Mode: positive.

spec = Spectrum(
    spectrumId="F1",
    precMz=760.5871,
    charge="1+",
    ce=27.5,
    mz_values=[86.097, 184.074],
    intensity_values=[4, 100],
    label=["C5H12N+", "C5H15NO4P+"]
)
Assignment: C42H83NO8P+; most likely C42H82NO8P as [M+H]+. No structure assigned. (p = 0.94). RT = 693 s

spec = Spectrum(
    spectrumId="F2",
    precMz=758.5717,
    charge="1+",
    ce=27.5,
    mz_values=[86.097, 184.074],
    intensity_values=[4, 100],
    label=["C5H12N+", "C5H15NO4P+"]
)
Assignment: Lipid PC 34:2 (C42H80NO8P, [M+H]+); chains and positions are not fixed. (p = 0.99). RT = 694 s

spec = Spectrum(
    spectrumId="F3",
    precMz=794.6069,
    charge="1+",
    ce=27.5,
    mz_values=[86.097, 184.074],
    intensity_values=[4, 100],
    label=["", "C5H15NO4P+"]
)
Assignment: C46H85NO7P+; most likely C46H84NO7P as [M+H]+. No structure assigned. (p = 0.96). RT = 708 s

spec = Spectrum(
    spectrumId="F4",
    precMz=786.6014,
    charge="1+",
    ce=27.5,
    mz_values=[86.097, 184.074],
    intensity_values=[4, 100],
    label=["", "C5H15NO4P+"]
)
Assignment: Composition C44H85NO8P+; not identified further. Likely class: Glycerophospholipids. (p = 1.00). RT = 710 s

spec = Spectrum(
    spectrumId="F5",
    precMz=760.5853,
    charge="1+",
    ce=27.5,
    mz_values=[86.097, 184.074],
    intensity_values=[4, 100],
    label=["C5H12N+", "C5H15NO4P+"]
)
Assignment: C42H83NO8P+; most likely C42H82NO8P as [M+H]+. No structure assigned. (p = 0.94). RT = 717 s

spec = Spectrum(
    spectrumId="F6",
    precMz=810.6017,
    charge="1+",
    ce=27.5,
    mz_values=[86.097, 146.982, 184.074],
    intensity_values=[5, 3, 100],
    label=["C5H12N+", "", "C5H15NO4P+"]
)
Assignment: C46H85NO8P+; most likely C46H84NO8P as [M+H]+. No structure assigned. Likely class: Glycerophospholipids. (p = 0.92). RT = 717 s

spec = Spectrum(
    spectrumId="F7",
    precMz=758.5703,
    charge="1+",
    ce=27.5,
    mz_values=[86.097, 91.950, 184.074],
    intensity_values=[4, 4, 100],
    label=["", "", "C5H15NO4P+"]
)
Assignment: Lipid PC 34:2 (C42H80NO8P, [M+H]+); chains and positions are not fixed. (p = 0.99). RT = 718 s

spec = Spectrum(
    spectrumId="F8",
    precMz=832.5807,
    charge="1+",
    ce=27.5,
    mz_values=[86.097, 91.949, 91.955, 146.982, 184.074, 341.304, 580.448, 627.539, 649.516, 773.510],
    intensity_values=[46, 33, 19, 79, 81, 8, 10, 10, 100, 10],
    label=["C5H12N+", "", "", "C2H5NaO4P+", "", "C21H41O3+", "", "", "", "C43H75NaO8P+"]
)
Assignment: C46H84NNaO8P+; most likely C46H84NO8P as [M+Na]+. No structure assigned. (p = 0.94). RT = 721 s

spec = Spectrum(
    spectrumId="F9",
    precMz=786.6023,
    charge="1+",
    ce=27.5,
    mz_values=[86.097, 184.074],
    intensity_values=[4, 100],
    label=["C5H12N+", "C5H15NO4P+"]
)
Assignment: Composition C44H85NO8P+; not identified further. (p = 1.00). RT = 732 s

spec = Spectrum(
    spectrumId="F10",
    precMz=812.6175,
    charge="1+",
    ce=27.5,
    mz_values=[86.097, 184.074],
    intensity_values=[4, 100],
    label=["", "C5H15NO4P+"]
)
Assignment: Lipid PC 38:3 (C46H86NO8P, [M+H]+); chains and positions are not fixed. (p = 0.96). RT = 739 s

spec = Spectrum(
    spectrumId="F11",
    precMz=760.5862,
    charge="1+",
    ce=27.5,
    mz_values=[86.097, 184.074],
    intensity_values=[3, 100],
    label=["", "C5H15NO4P+"]
)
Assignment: C42H83NO8P+; most likely C42H82NO8P as [M+H]+. No structure assigned. (p = 0.94). RT = 739 s

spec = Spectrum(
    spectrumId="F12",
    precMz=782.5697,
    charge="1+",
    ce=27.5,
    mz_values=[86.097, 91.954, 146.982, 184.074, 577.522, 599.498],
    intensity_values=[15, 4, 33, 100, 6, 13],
    label=["C5H12N+", "", "C2H5NaO4P+", "", "", ""]
)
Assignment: Composition C42H82NNaO8P+; not identified further. (p = 0.95). RT = 739 s

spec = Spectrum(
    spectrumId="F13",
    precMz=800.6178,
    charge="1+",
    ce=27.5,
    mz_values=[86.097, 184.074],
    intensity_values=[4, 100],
    label=["", "C5H15NO4P+"]
)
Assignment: C45H87NO8P+; most likely C45H86NO8P as [M+H]+. No structure assigned. (p = 0.98). RT = 743 s

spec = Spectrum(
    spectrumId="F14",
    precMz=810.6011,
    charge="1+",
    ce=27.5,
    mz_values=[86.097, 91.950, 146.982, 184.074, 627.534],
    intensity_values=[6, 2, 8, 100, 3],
    label=["C5H12N+", "", "", "C5H15NO4P+", ""]
)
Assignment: C46H85NO8P+; most likely C46H84NO8P as [M+H]+. No structure assigned. (p = 0.91). RT = 743 s

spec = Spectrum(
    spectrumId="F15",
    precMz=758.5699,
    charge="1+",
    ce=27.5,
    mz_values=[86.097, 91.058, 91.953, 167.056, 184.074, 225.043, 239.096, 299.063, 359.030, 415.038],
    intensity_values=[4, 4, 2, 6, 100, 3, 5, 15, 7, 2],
    label=["", "", "", "", "C5H15NO4P+", "", "", "", "", ""]
)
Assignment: Lipid: PC 34:2 (C42H80NO8P, [M+H]+). RT = 743 s

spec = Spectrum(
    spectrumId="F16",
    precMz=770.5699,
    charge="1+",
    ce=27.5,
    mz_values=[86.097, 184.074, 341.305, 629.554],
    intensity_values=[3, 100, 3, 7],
    label=["", "C5H15NO4P+", "", "C41H73O4+"]
)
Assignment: Composition C43H81NO8P+; not identified further. (p = 1.00). RT = 744 s

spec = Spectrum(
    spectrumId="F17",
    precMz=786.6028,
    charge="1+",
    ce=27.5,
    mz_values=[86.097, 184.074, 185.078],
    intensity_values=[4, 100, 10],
    label=["C5H12N+", "C5H15NO4P+", ""]
)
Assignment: Composition C44H85NO8P+; not identified further. (p = 1.00). RT = 758 s

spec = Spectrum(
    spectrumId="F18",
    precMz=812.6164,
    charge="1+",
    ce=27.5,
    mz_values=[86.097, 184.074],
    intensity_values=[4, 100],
    label=["C5H12N+", "C5H15NO4P+"]
)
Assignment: Lipid PC 38:3 (C46H86NO8P, [M+H]+); chains and positions are not fixed. (p = 0.96). RT = 760 s

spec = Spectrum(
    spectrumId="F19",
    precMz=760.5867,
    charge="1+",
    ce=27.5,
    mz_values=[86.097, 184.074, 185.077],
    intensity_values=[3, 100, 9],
    label=["", "C5H15NO4P+", ""]
)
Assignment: C42H83NO8P+; most likely C42H82NO8P as [M+H]+. No structure assigned. (p = 0.94). RT = 765 s

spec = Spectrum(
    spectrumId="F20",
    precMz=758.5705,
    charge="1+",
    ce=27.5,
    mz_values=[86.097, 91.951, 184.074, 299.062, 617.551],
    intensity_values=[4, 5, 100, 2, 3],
    label=["C5H12N+", "", "C5H15NO4P+", "", ""]
)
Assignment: Level 3: PC 34:2 | C42H80NO8P | [M+H]+. RT = 769 s

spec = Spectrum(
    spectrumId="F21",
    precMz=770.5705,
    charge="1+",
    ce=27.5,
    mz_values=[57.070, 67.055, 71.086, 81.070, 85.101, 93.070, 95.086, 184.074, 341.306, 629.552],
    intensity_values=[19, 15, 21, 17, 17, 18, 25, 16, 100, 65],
    label=["C4H9+", "C5H7+", "C5H11+", "C6H9+", "C6H13+", "C7H9+", "C7H11+", "C5H15NO4P+", "C21H41O3+", "C41H73O4+"]
)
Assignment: Composition C43H81NO8P+; not identified further. Likely class: Glycerophospholipids. (p = 1.00). RT = 777 s

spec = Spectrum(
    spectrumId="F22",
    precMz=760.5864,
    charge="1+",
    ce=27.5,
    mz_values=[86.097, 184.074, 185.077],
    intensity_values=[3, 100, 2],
    label=["", "C5H15NO4P+", ""]
)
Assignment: C42H83NO8P+; most likely C42H82NO8P as [M+H]+. No structure assigned. (p = 0.94). RT = 788 s

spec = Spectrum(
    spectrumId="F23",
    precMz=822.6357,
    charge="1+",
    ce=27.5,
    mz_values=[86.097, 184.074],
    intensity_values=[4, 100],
    label=["", "C5H15NO4P+"]
)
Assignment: [M+H]+ of PC O-40:5, C48H88NO7P (rule-based lipid annotation). RT = 794 s

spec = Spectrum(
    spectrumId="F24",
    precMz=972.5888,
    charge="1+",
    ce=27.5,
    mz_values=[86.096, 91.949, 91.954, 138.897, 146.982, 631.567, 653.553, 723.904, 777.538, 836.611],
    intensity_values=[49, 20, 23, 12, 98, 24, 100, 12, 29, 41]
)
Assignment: Unknown. RT = 799 s

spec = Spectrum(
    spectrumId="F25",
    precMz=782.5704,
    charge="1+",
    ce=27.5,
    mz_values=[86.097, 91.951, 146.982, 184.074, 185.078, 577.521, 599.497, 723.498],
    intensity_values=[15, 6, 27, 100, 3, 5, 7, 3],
    label=["C5H12N+", "", "C2H5NaO4P+", "", "", "", "", ""]
)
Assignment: Composition C42H82NNaO8P+; not identified further. (p = 0.95). RT = 802 s

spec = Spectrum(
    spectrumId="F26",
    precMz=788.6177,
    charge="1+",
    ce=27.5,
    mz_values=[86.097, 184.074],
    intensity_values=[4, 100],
    label=["C5H12N+", "C5H15NO4P+"]
)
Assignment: C44H87NO8P+; most likely C44H86NO8P as [M+H]+. No structure assigned. (p = 0.99). RT = 804 s

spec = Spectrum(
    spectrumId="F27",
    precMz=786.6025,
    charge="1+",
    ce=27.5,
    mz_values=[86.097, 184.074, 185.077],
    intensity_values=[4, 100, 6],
    label=["", "C5H15NO4P+", ""]
)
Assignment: Composition C44H85NO8P+; not identified further. Likely class: Glycerophospholipids. (p = 1.00). RT = 804 s

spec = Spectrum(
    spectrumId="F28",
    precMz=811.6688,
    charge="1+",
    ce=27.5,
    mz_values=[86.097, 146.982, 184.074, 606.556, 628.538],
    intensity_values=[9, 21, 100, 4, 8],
    label=["C5H12N+", "", "C5H15NO4P+", "C35H77NO4P+", ""]
)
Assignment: Lipid SM 42:3;O2 (C47H91N2O6P, [M+H]+); chains and positions are not fixed. (p = 0.99). RT = 810 s

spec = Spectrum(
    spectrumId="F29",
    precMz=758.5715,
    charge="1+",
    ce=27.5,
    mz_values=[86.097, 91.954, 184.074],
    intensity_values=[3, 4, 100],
    label=["", "", "C5H15NO4P+"]
)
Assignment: Lipid: PC 34:2 (C42H80NO8P, [M+H]+). Only the total of carbons and double bonds is known. RT = 818 s

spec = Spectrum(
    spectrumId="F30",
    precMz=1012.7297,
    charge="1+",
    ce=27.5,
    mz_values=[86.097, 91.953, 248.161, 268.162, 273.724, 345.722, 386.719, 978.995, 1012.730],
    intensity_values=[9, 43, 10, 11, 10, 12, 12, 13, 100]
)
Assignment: Not annotated. RT = 821 s

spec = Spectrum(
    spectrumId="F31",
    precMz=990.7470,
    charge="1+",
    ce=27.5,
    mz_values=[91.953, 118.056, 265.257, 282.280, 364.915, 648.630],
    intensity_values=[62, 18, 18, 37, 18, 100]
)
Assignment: Unassigned. RT = 824 s

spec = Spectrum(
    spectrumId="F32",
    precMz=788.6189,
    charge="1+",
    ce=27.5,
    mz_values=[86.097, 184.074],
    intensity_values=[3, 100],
    label=["", "C5H15NO4P+"]
)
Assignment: C44H87NO8P+; most likely C44H86NO8P as [M+H]+. No structure assigned. (p = 0.99). RT = 826 s

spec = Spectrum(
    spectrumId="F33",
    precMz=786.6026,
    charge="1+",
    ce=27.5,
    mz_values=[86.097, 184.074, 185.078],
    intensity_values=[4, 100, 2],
    label=["", "C5H15NO4P+", ""]
)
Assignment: [M+H]+ of PC 36:2, C44H84NO8P (rule-based lipid annotation). Only the total of carbons and double bonds is known. RT = 829 s

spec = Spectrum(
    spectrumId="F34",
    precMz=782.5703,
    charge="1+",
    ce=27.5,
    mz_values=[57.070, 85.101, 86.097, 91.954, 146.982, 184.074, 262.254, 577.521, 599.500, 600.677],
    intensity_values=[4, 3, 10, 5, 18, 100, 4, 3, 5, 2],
    label=["", "", "C5H12N+", "", "C2H5NaO4P+", "", "", "", "", ""]
)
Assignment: Composition C42H82NNaO8P+; not identified further. (p = 0.95). RT = 829 s

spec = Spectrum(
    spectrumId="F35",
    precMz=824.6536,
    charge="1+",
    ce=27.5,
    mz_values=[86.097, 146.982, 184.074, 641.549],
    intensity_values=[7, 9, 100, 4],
    label=["C5H12N+", "", "C5H15NO4P+", ""]
)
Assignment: Lipid PC O-40:4 (C48H90NO7P, [M+H]+); chains and positions are not fixed. (p = 0.93). RT = 841 s

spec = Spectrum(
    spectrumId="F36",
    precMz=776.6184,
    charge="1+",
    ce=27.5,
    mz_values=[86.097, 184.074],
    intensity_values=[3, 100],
    label=["", "C5H15NO4P+"]
)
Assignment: phosphatidylcholine; PC 35:0; C43H86NO8P; [M+H]+. RT = 841 s

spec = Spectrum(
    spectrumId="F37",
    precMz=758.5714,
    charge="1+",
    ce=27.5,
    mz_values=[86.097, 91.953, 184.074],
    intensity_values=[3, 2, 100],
    label=["", "", "C5H15NO4P+"]
)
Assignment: [M+H]+ of PC 34:2, C42H80NO8P (rule-based lipid annotation). Sum composition; the individual chains are not resolved. RT = 841 s

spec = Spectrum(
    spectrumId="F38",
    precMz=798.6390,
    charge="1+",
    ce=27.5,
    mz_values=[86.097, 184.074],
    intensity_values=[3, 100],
    label=["", "C5H15NO4P+"]
)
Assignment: Lipid: PC O-38:3 (C46H88NO7P, [M+H]+). RT = 846 s

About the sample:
Organism or sample type: Mus musculus
Acquired on: Thermo Q Exactive Orbitrap
Material: blood plasma
Medium: linoleic acid-enriched diet
Treatment: dimethyl fumarate
Run details: sample source: Plasma; chromatography: Reversed phase; Thermo Acclaim C30 (150 x 2.1mm,3um); diet: LA
Title: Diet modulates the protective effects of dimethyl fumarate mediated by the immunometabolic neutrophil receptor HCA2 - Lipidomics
